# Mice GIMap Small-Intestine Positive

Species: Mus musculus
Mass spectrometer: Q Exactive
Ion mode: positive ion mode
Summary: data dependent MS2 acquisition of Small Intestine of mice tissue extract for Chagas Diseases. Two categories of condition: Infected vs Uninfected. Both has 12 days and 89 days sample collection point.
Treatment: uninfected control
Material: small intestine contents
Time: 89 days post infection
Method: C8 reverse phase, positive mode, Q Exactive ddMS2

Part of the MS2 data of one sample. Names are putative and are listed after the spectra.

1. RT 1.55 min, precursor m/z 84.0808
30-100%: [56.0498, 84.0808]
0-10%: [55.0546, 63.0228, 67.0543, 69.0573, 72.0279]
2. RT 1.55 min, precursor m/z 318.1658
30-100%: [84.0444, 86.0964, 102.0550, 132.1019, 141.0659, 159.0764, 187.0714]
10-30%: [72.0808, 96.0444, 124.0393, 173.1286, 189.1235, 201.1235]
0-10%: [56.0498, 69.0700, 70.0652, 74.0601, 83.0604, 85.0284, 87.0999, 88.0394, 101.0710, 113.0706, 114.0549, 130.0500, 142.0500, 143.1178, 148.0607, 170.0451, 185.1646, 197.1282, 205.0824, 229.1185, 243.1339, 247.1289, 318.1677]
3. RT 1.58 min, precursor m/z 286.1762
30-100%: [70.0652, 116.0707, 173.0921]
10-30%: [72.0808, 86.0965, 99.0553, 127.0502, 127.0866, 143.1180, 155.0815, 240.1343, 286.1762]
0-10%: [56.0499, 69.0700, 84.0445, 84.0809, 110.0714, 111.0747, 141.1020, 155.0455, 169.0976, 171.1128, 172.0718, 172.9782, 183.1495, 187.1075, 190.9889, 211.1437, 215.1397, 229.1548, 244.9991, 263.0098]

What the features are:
1 (84.0808): Ion formula C5H10N+; adduct and structure open. May be an in-source fragment.
Fragment ions: 84.0808 = precursor; 67.0543 = C5H7+ (NH3 lost); 56.0498 = C3H6N+ (C2H4 lost); 55.0546 = C4H7+ (CH3N lost)
2 (318.1658): Likely formula C13H23N3O6 ([M+H]+, ion C13H24N3O6+).
Fragment ions: 318.1677 = precursor; 243.1339 = C11H19N2O4+ (C2H5NO2 lost); 229.1185 = C10H17N2O4+ (C3H7NO2 lost); 201.1235 = C9H17N2O3+; 189.1235 = C8H17N2O3+; 187.0714 = C7H11N2O4+; 173.1286 = C8H17N2O2+; 159.0764 = C6H11N2O3+; 143.1178 = C7H15N2O+; 141.0659 = C6H9N2O2+; 132.1019 = C6H14NO2+; 130.0500 = C5H8NO3+; 124.0393 = C6H6NO2+; 102.0550 = C4H8NO2+; 96.0444 = C5H6NO+; 88.0394 = C3H6NO2+; 86.0964 = C5H12N+; 84.0444 = C4H6NO+; 72.0808 = C4H10N+; 70.0652 = C4H8N+
Structure candidates for C13H23N3O6 [M+H]+, most likely first: Glu-Gly-Ile, CCC(C)C(NC(=O)CNC(=O)C(N)CCC(=O)O)C(=O)O, p=0.09; Glu-Gly-Leu, CC(C)CC(NC(=O)CNC(=O)C(N)CCC(=O)O)C(=O)O, p=0.04; Gly-Glu-Ile, CCC(C)C(NC(=O)C(CCC(=O)O)NC(=O)CN)C(=O)O, p=0.04; Gly-Glu-Leu, CC(C)CC(NC(=O)C(CCC(=O)O)NC(=O)CN)C(=O)O, p=0.03; something else, p=0.80
3 (286.1762): Likely formula C13H23N3O4 ([M+H]+, ion C13H24N3O4+).
Fragment ions: 286.1762 = precursor; 240.1343 = C11H18N3O3+ (C2H6O lost); 173.0921 = C7H13N2O3+; 172.0718 = C6H10N3O3+; 171.1128 = C8H15N2O2+; 155.0815 = C7H11N2O2+; 143.1180 = C7H15N2O+; 127.0866 = C6H11N2O+; 127.0502 = C5H7N2O2+; 116.0707 = C5H10NO2+; 110.0714 = C5H8N3+; 99.0553 = C4H7N2O+; 86.0965 = C5H12N+; 72.0808 = C4H10N+; 70.0652 = C4H8N+; 69.0700 = C5H9+; 56.0499 = C3H6N+
Structure candidates for C13H23N3O4 [M+H]+, most likely first: Gly-Pro-Ile, CCC(C)C(NC(=O)C1CCCN1C(=O)CN)C(=O)O, p=0.15; Gly-Pro-Leu, CC(C)CC(NC(=O)C1CCCN1C(=O)CN)C(=O)O, p=0.10; something else, p=0.75
